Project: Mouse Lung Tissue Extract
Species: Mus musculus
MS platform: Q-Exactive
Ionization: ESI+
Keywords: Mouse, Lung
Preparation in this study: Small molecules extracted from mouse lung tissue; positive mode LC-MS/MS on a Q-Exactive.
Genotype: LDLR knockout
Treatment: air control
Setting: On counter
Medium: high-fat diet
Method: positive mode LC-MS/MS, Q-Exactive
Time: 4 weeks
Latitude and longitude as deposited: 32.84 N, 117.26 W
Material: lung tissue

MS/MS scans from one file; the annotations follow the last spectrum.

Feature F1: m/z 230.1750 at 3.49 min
(60.0811) 27 (C3H10N+)
(69.0707) 13 (C5H9+)
(81.0705) 5 (C6H9+)
(83.0864) 16 (C6H11+)
(93.0705) 6 (C7H9+)
(95.0866) 5 (C7H11+)
(107.0862) 7 (C8H11+)
(109.1022) 20 (C8H13+)
(111.0815) 5 (C7H11O+)
(121.1023) 12 (C9H13+)
(127.0326) 76
(128.1450) 17
(149.1216) 4
(149.1325) 32 (C11H17+ (CH7NO3 lost))
(166.1588) 25 (C11H20N+ (CH2O2 + H2O lost))
(167.1443) 5 (C11H19O+ (CH5NO2 lost))
(171.0570) 48
(177.1294) 11
(184.1727) 15
(186.1062) 33
(186.1323) 4
(194.1568) 4
(195.1411) 17
(196.1442) 4
(212.1645) 100 (C12H22NO2+ (H2O lost))
(213.1531) 4
(213.1718) 17
(215.1135) 20
Feature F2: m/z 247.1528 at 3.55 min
(55.0547) 18 (C4H7+)
(61.0111) 19
(69.0701) 30 (C5H9+)
(73.0650) 14 (C4H9O+)
(81.0706) 8 (C6H9+)
(83.0500) 17 (C5H7O+)
(93.0703) 6 (C7H9+)
(95.0866) 9 (C7H11+)
(97.0649) 24 (C6H9O+)
(101.0598) 16 (C5H9O2+)
(107.0867) 9 (C8H11+)
(111.0441) 89 (C6H7O2+)
(112.0482) 6
(115.0754) 99 (C6H11O2+)
(124.0871) 25
(129.0547) 95 (C6H9O3+)
(130.0598) 8
(135.1170) 52 (C10H15+)
(143.0703) 58 (C7H11O3+)
(147.0652) 15 (C6H11O4+)
(153.1274) 60 (C10H17O+ (C2H6O4 lost))
(161.0808) 100 (C7H13O4+ (C5H10O lost))
(162.0861) 11
(171.1403) 14
(175.0034) 4
(215.1277) 17 (C11H19O4+ (CH4O lost))
(229.1432) 17 (C12H21O4+ (H2O lost))
(231.1411) 78
Feature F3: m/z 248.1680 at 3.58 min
(57.0341) 3
(61.0111) 24 (C2H5S+)
(69.0702) 33 (C5H9+)
(81.0707) 14 (C6H9+)
(83.0861) 5 (C6H11+)
(93.0708) 14 (C7H9+)
(95.0863) 10 (C7H11+)
(97.0648) 15 (C6H9O+)
(107.0864) 14 (C8H11+)
(109.1023) 10 (C8H13+)
(111.0812) 8 (C7H11O+)
(111.1179) 5 (C8H15+)
(115.0766) 10
(124.0884) 11
(129.0558) 5
(135.1169) 70 (C10H15+)
(136.1216) 5
(153.1273) 88 (C10H17O+ (C2H9NOS lost))
(154.1329) 10
(171.1381) 25 (C10H19O2+ (C2H7NS lost))
(175.0031) 5
(226.9572) 5
(231.1197) 7
(231.1410) 100 (C12H23O2S+ (NH3 lost))
(232.1449) 27
Feature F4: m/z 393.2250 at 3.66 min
(57.0707) 3 (C4H9+)
(71.0865) 5 (C5H11+)
(149.0235) 21 (C8H5O3+)
(150.0270) 13
(167.0355) 2
(207.1024) 1
(258.1524) 3
(276.1636) 4
(334.1701) 4
(375.1691) 2
(375.2144) 45 (C20H32NaO5+ (H2O lost))
(376.1790) 6
(376.2248) 12 (C20H33NaO5+•)
(393.2247) 100 (C20H34NaO6+ precursor)
Feature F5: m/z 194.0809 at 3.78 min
(134.0618) 5
(135.0444) 8 (C8H7O2+ (C2H5NO lost))
(162.0550) 100 (C9H8NO2+ (CH4O lost))
(163.0591) 12
Feature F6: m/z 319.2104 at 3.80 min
(55.0551) 9 (C4H7+)
(69.0702) 43 (C5H9+)
(83.0493) 12 (C5H7O+)
(101.0598) 68 (C5H9O2+)
(102.0638) 3
(111.0442) 73 (C6H7O2+)
(112.0485) 3
(129.0548) 97 (C6H9O3+)
(130.0596) 7
(147.0653) 89 (C6H11O4+)
(148.0704) 7
(179.1092) 3
(197.1183) 12
(215.1279) 100 (C11H19O4+)
(216.1345) 18
(301.2003) 71 (C16H29O5+ (H2O lost))
(302.2038) 15
Feature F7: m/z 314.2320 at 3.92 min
(60.0815) 4 (C3H10N+)
(69.0705) 4
(85.0285) 100 (C4H5O2+)
(95.0865) 3
(144.1036) 3
(153.1286) 7 (C10H17O+)
(171.1397) 4
(227.1202) 4
(255.1146) 4
(255.1620) 5
(297.1276) 4
(297.1876) 4
(314.2325) 27 (C17H32NO4+ precursor)
Feature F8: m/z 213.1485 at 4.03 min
(55.0550) 32 (C4H7+)
(57.0706) 27 (C4H9+)
(67.0551) 29 (C5H7+)
(69.0702) 89 (C5H9+)
(71.0499) 10 (C4H7O+)
(71.0861) 8 (C5H11+)
(79.0549) 12 (C6H7+)
(81.0700) 62 (C6H9+)
(83.0856) 100 (C6H11+)
(88.0764) 29
(93.0699) 67 (C7H9+)
(95.0854) 41 (C7H11+)
(97.0650) 46 (C6H9O+)
(97.1021) 25 (C7H13+)
(98.9848) 8
(107.0854) 52 (C8H11+)
(108.0908) 8
(109.1025) 25
(111.0817) 33
(121.1026) 41
(149.0982) 8
(149.1327) 73 (C11H17+ (CH2O2 + H2O lost))
(150.1371) 8
(167.1449) 21
(170.9598) 9
(170.9732) 37
(172.9541) 8
(179.9785) 18
Feature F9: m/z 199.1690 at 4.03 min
(55.0547) 57 (C4H7+)
(57.0704) 39 (C4H9+)
(67.0549) 10 (C5H7+)
(69.0702) 80 (C5H9+)
(71.0863) 22 (C5H11+)
(74.0967) 89
(79.0551) 18 (C6H7+)
(81.0700) 56 (C6H9+)
(83.0856) 85 (C6H11+)
(85.0653) 10 (C5H9O+)
(93.0701) 34 (C7H9+)
(95.0855) 52 (C7H11+)
(97.0647) 33 (C6H9O+)
(97.1012) 85 (C7H13+)
(100.0767) 36
(107.0856) 64 (C8H11+ (C4H12O2 lost))
(109.1021) 10 (C8H13+ (C4H10O2 lost))
(111.0815) 26 (C7H11O+ (C5H12O lost))
(121.1012) 45 (C9H13+ (C3H10O2 lost))
(123.1181) 21
(125.0042) 32
(125.0972) 10 (C8H13O+ (C4H10O lost))
(135.1179) 10 (C10H15+ (C2H8O2 lost))
(139.1133) 9
(146.9635) 20
(163.1479) 100 (C12H19+ (2 H2O lost))
(164.1540) 18
(181.1614) 23
Feature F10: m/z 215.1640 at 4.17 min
(57.0706) 4
(67.0550) 8 (C5H7+)
(69.0675) 4
(69.0701) 25 (C5H9+)
(71.0499) 7 (C4H7O+)
(74.0972) 7
(79.0546) 4
(81.0700) 39 (C6H9+)
(83.0857) 34 (C6H11+)
(85.0653) 6 (C5H9O+)
(87.0809) 8 (C5H11O+)
(93.0706) 5 (C7H9+)
(95.0865) 100 (C7H11+)
(97.1019) 5 (C7H13+)
(109.1014) 29 (C8H13+)
(119.0869) 7
(121.1027) 20
(151.1484) 34 (C11H19+ (CH2O2 + H2O lost))
(151.9422) 4
(152.1530) 4
(155.0731) 4
(161.1348) 17
(166.0373) 5
(169.1610) 5
(170.9726) 7
(196.9561) 4
(199.1126) 4
(215.1643) 39 (C12H23O3+ precursor)
Feature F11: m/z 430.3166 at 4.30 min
(60.0812) 19 (C3H10N+)
(67.0549) 4
(85.0285) 100 (C4H5O2+)
(95.0860) 4
(144.1035) 6
(205.1977) 5
(287.2207) 27 (C16H31O4+)
(430.3169) 85 (C23H44NO6+ precursor)
Feature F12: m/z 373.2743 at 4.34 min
(60.0817) 9
(67.0550) 7 (C5H7+)
(81.0710) 8 (C6H9+)
(85.0286) 73 (C4H5O2+)
(95.0863) 8 (C7H11+)
(97.0653) 6 (C6H9O+)
(105.0710) 7 (C8H9+)
(107.0864) 11 (C8H11+)
(109.1024) 6 (C8H13+)
(119.0869) 8
(121.1025) 7
(133.1032) 21
(145.0515) 6
(145.1025) 18
(147.1185) 10
(159.1189) 11
(161.1343) 10
(173.1342) 6
(175.1512) 8
(177.1659) 7
(185.1353) 9
(199.1507) 10
(213.1664) 19
(247.1728) 9
(257.0166) 6
(355.2634) 100 (C24H35O2+ (H2O lost))
(356.2668) 45
(365.3932) 6
Feature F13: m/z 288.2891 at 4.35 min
(57.0704) 12 (C4H9+)
(70.0655) 5
(71.0859) 10 (C5H11+)
(85.1013) 5 (C6H13+)
(88.0758) 13
(97.0649) 21 (C6H9O+)
(106.0864) 37
(107.0908) 2
(109.0650) 12
(120.9675) 1
(162.9789) 3
(190.9746) 1
(208.9860) 2
(253.1992) 2
(271.2101) 2
(288.2891) 100 (C17H38NO2+ precursor)
Feature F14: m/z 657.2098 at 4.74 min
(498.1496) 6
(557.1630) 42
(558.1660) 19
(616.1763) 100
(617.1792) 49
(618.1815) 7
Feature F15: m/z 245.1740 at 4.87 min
(55.0552) 15 (C4H7+)
(57.0708) 6 (C4H9+)
(67.0552) 10 (C5H7+)
(69.0706) 4 (C5H9+)
(79.0551) 3
(81.0707) 10 (C6H9+)
(83.0857) 24 (C6H11+)
(95.0863) 5 (C7H11+)
(97.1012) 63 (C7H13+)
(98.1053) 5
(107.0868) 24
(108.0898) 3
(109.1022) 4 (C8H13+)
(111.0451) 4 (C6H7O2+)
(124.0871) 49
(125.0962) 91 (C8H13O+)
(126.1002) 9
(135.0811) 17
(143.1068) 21 (C8H15O2+)
(153.0930) 12
(171.1039) 16
(189.1125) 100 (C9H17O4+ (C4H8 lost))
(190.1185) 14
Feature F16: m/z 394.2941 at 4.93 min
(55.0549) 3
(57.0706) 3
(60.0812) 20 (C3H10N+)
(67.0546) 10 (C5H7+)
(69.0707) 8 (C5H9+)
(79.0550) 3
(81.0699) 10 (C6H9+)
(85.0285) 100 (C4H5O2+)
(93.0698) 10 (C7H9+)
(95.0856) 10 (C7H11+)
(105.0708) 3
(107.0867) 7 (C8H11+)
(109.1023) 5 (C8H13+)
(116.0716) 3
(119.0867) 5 (C9H11+)
(121.1015) 10 (C9H13+)
(135.1188) 6
(144.1045) 7
(184.0762) 9 (C12H10NO+)
(191.1813) 4
(394.2959) 39 (C23H40NO4+ precursor)
Feature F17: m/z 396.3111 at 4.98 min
(60.0812) 15 (C3H10N+)
(69.0702) 6 (C5H9+)
(81.0700) 5 (C6H9+)
(83.0855) 3
(85.0285) 100 (C4H5O2+)
(86.0318) 5
(95.0856) 5 (C7H11+)
(123.1169) 3
(144.1022) 4 (C7H14NO2+)
(184.0729) 4
(396.3111) 51 (C23H42NO4+ precursor)
Feature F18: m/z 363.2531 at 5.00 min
(57.0339) 47
(67.0547) 55 (C5H7+)
(69.0702) 53 (C5H9+)
(71.0494) 52
(79.0544) 58 (C6H7+)
(81.0700) 77 (C6H9+)
(83.0856) 49 (C6H11+)
(91.0543) 88 (C7H7+)
(93.0699) 100 (C7H9+)
(95.0855) 89 (C7H11+)
(97.0648) 40 (C6H9O+)
(105.0701) 96 (C8H9+)
(107.0857) 67 (C8H11+)
(109.1012) 39 (C8H13+)
(117.0698) 60 (C9H9+)
(119.0857) 94 (C9H11+)
(121.1014) 67 (C9H13+)
(129.0700) 47 (C10H9+)
(131.0858) 100 (C10H11+)
(133.1030) 83
(143.0859) 43 (C11H11+)
(145.1013) 68 (C11H13+)
(147.1189) 51
(157.1013) 44 (C12H13+)
(159.1168) 58 (C12H15+)
(169.1036) 39
(171.1168) 44 (C13H15+)
(173.1329) 40 (C13H17+)
Feature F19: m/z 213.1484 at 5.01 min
(55.0551) 7 (C4H7+)
(57.0708) 22 (C4H9+)
(67.0549) 12 (C5H7+)
(69.0707) 17 (C5H9+)
(81.0708) 21 (C6H9+)
(83.0863) 6 (C6H11+)
(85.0654) 11 (C5H9O+)
(88.0758) 37
(93.0708) 15 (C7H9+)
(95.0497) 5 (C6H7O+)
(95.0855) 91 (C7H11+)
(97.1021) 6 (C7H13+)
(107.0857) 26 (C8H11+)
(109.1021) 6 (C8H13+)
(111.0442) 100 (C6H7O2+)
(111.0815) 6 (C7H11O+)
(112.0484) 6
(123.0823) 5
(125.0600) 24 (C7H9O2+ (C5H12O lost))
(135.0821) 12
(135.1173) 32 (C10H15+ (C2H6O3 lost))
(139.0772) 8
(145.1015) 22 (C11H13+ (CH8O3 lost))
(159.1037) 21
(163.1118) 25 (C11H15O+ (CH6O2 lost))
(181.1224) 62 (C11H17O2+ (CH4O lost))
(182.1279) 6
(186.0930) 8
Feature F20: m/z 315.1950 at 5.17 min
(57.0704) 5
(71.0858) 4
(95.0856) 4
(131.0856) 3 (C10H11+)
(145.0649) 3 (C10H9O+)
(147.0805) 4 (C10H11O+)
(171.0805) 3 (C12H11O+)
(187.1120) 100 (C13H15O+)
(188.1153) 16
(199.1118) 8 (C14H15O+)
(213.1273) 6 (C15H17O+)
(227.1433) 6 (C16H19O+ (C4H8O2 lost))
(256.0028) 7
(269.1895) 7 (C19H25O+ (CH2O2 lost))
(315.1951) 65 (C20H27O3+ precursor)

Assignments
F1 (230.1750): The ion is C12H24NO3+. Estimated probability 0.98.
F2 (247.1528): C12H23O5+; most likely C12H22O5 as [M+H]+. No structure assigned.
F3 (248.1680): The ion is C12H26NO2S+. Estimated probability 0.98.
F4 (393.2250): C20H34NaO6+; most likely C20H34O6 as [M+Na]+. No structure assigned.
Structure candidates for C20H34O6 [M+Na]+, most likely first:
- 6-keto-PGF1a, CCCCCC(O)C=CC1C(O)CC(O)C1CC(=O)CCCCC(=O)O (0.30)
- 19R-Hydroxy-PGE1, CC(O)CCCC(O)C=CC1C(O)CC(=O)C1CCCCCCC(=O)O (0.08)
- CC1(O)CC23CC1CCC2C(C)(O)C1CC(O)C(C)(C)C1(O)C(O)C3O (0.07)
- grayanotoxin III, CC1(O)CC23CC(O)C4(O)C(CC(O)C4(C)C)C(C)(O)C2CCC1C3O (0.05)
- 19-hydroxyprostaglandin H1, CC(O)CCCC(O)C=CC1C2CC(OO2)C1CCCCCCC(=O)O (0.03)
- other (0.47)
F5 (194.0809): C10H12NO3+; most likely C10H11NO3 as [M+H]+. No structure assigned.
F6 (319.2104): C16H31O6+; most likely C16H30O6 as [M+H]+. No structure assigned. Likely class: Fatty Acyls. Estimated probability 0.98.
Structure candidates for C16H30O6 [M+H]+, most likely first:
- bis(3-hydroxy-2,2-dimethylpropyl) hexanedioate, CC(C)(CO)COC(=O)CCCCC(=O)OCC(C)(C)CO (0.21)
- bis(5-hydroxypentyl) hexanedioate, O=C(CCCCC(=O)OCCCCCO)OCCCCCO (0.05)
- other (0.74)
F7 (314.2320): The ion is C17H32NO4+. Estimated probability 1.00.
F8 (213.1485): Level 2: Dodecanedioic acid | C12H22O4 | [M+H-H2O]+ | O=C(O)CCCCCCCCCCC(=O)O In shorthand, FA 12:1;O2. Branching and double-bond position are not determined by this spectrum.
F9 (199.1690): The ion is C12H23O2+. Estimated probability 1.00.
Structure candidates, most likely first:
- 5-Dodecanolide, CCCCCCCC1CCCC(=O)O1 as [M+H]+ (0.30)
- 3-hydroxylauric acid, CCCCCCCCCC(O)CC(=O)O as [M+H-H2O]+ (0.03)
- other (0.67)
F10 (215.1640): C12H23O3+; most likely C12H22O3 as [M+H]+. No structure assigned. Estimated probability 0.85.
F11 (430.3166): [M+H]+ of CAR 16:1;O2, C23H43NO6 (rule-based lipid annotation).
F12 (373.2743): The ion is C24H37O3+. Likely class: Steroids and steroid derivatives.
F13 (288.2891): The ion is C17H38NO2+.
F14 (657.2098): Unknown.
F15 (245.1740): C13H25O4+; most likely C13H24O4 as [M+H]+. No structure assigned.
Structure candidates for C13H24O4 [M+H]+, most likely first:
- 9-butoxy-9-oxononanoic acid, CCCCOC(=O)CCCCCCCC(=O)O (in silico) (0.16)
- other (0.84)
F16 (394.2941): The ion is C23H40NO4+. Estimated probability 1.00.
F17 (396.3111): The ion is C23H42NO4+.
F18 (363.2531): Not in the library, but it fragments like 7-hydroxy-1,4a-dimethyl-9-oxo-7-propan-2-yl-2,3,4,4b,5,6,10,10a-octahydrophenanthrene-1-carboxylic acid (CC(C)C1(O)C=C2C(=O)CC3C(C)(C(=O)O)CCCC3(C)C2CC1) offset by +28.0313 = +C2H4. Ion C22H35O4+, neutral C22H34O4. The formula is firmer than the structure.
F19 (213.1484): C12H21O3+; most likely C12H20O3 as [M+H]+. No structure assigned.
F20 (315.1950): [M+H]+ of 1,4a-dimethyl-9-oxo-7-propan-2-yl-3,4,10,10a-tetrahydro-2H-phenanthrene-1-carboxylic acid (C20H26O3); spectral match. CC(C)c1ccc2c(c1)C(=O)CC1C(C)(C(=O)O)CCCC21C
